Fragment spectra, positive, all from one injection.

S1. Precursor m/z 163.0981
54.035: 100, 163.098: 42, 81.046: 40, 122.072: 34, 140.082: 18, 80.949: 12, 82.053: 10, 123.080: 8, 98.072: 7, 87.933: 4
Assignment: Composition C8H11N4+; not identified further. RT = 13.5 min.
Peaks: 54.035: C3H4N+; 81.046: C4H5N2+; 98.072: C4H8N3+; 122.072: C6H8N3+; 163.098: precursor

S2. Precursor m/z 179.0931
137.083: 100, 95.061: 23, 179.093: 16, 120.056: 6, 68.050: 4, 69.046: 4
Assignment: Composition C8H11N4O+; not identified further. RT = 15.2 min.
Peaks: 68.050: C4H6N+; 69.046: C3H5N2+; 95.061: C5H7N2+; 120.056: C6H6N3+; 137.083: C6H9N4+; 179.093: precursor

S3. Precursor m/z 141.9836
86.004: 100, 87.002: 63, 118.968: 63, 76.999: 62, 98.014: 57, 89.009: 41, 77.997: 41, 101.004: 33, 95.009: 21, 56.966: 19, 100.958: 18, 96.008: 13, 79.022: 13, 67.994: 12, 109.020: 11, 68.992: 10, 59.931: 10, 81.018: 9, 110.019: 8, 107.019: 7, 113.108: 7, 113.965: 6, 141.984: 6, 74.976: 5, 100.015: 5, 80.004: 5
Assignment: Unassigned. RT = 14.3 min

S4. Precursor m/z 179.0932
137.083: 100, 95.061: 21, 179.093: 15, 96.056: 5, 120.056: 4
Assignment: Composition C8H11N4O+; not identified further. RT = 13.5 min.
Peaks: 95.061: C5H7N2+; 96.056: C4H6N3+; 120.056: C6H6N3+; 137.083: C6H9N4+; 179.093: precursor

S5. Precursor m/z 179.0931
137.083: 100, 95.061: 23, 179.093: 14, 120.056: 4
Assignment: Composition C8H11N4O+; not identified further. RT = 15.3 min.
Peaks: 95.061: C5H7N2+; 120.056: C6H6N3+; 137.083: C6H9N4+; 179.093: precursor

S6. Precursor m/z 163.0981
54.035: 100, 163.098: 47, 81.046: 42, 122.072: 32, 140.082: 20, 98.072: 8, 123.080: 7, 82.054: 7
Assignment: Composition C8H11N4+; not identified further. RT = 13.9 min.
Peaks: 54.035: C3H4N+; 81.046: C4H5N2+; 98.072: C4H8N3+; 122.072: C6H8N3+; 163.098: precursor

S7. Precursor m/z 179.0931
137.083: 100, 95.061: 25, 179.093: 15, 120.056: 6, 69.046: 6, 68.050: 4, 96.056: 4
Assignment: Composition C8H11N4O+; not identified further. RT = 15.1 min.
Peaks: 68.050: C4H6N+; 69.046: C3H5N2+; 95.061: C5H7N2+; 96.056: C4H6N3+; 120.056: C6H6N3+; 137.083: C6H9N4+; 179.093: precursor

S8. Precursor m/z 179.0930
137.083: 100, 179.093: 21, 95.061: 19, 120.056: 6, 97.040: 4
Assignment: Composition C8H11N4O+; not identified further. RT = 13.2 min.
Peaks: 95.061: C5H7N2+; 97.040: C4H5N2O+; 120.056: C6H6N3+; 137.083: C6H9N4+; 179.093: precursor

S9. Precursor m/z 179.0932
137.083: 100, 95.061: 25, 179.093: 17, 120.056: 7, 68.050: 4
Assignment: Composition C8H11N4O+; not identified further. RT = 13.6 min.
Peaks: 68.050: C4H6N+; 95.061: C5H7N2+; 120.056: C6H6N3+; 137.083: C6H9N4+; 179.093: precursor

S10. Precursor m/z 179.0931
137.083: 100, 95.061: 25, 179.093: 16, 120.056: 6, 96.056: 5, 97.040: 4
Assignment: Composition C8H11N4O+; not identified further. RT = 13.8 min.
Peaks: 95.061: C5H7N2+; 96.056: C4H6N3+; 97.040: C4H5N2O+; 120.056: C6H6N3+; 137.083: C6H9N4+; 179.093: precursor

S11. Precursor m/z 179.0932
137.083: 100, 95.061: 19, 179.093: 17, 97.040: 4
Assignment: Composition C8H11N4O+; not identified further. RT = 13.8 min.
Peaks: 95.061: C5H7N2+; 97.040: C4H5N2O+; 137.083: C6H9N4+; 179.093: precursor

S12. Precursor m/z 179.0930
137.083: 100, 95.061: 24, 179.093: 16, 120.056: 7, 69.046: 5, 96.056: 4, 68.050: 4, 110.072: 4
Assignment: Composition C8H11N4O+; not identified further. RT = 15.0 min.
Peaks: 68.050: C4H6N+; 69.046: C3H5N2+; 95.061: C5H7N2+; 96.056: C4H6N3+; 110.072: C5H8N3+; 120.056: C6H6N3+; 137.083: C6H9N4+; 179.093: precursor

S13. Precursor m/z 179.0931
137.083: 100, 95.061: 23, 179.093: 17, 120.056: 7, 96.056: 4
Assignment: Composition C8H11N4O+; not identified further. RT = 13.9 min.
Peaks: 95.061: C5H7N2+; 96.056: C4H6N3+; 120.056: C6H6N3+; 137.083: C6H9N4+; 179.093: precursor

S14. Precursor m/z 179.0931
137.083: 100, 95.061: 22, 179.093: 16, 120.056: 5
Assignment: Composition C8H11N4O+; not identified further. RT = 13.7 min.
Peaks: 95.061: C5H7N2+; 120.056: C6H6N3+; 137.083: C6H9N4+; 179.093: precursor

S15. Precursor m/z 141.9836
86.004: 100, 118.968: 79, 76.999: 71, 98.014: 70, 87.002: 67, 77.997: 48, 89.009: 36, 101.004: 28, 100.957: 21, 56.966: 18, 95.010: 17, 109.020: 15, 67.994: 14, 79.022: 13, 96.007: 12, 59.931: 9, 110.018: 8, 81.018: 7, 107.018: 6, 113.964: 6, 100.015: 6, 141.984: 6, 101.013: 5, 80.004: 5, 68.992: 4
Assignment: No confident match or formula. RT = 14.3 min

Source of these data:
Mass spectrometer: Q Exactive
Preparation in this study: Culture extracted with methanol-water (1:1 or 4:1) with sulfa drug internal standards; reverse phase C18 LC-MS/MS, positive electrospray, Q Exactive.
Sample: treatment: chemical mixture added; time: 0 h; method: C18 reverse phase, positive ESI, Q Exactive; extract: methanol-water 1:1; run type: medium control
Study: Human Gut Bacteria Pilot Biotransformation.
Keywords: biotransformation, hamburger
MassIVE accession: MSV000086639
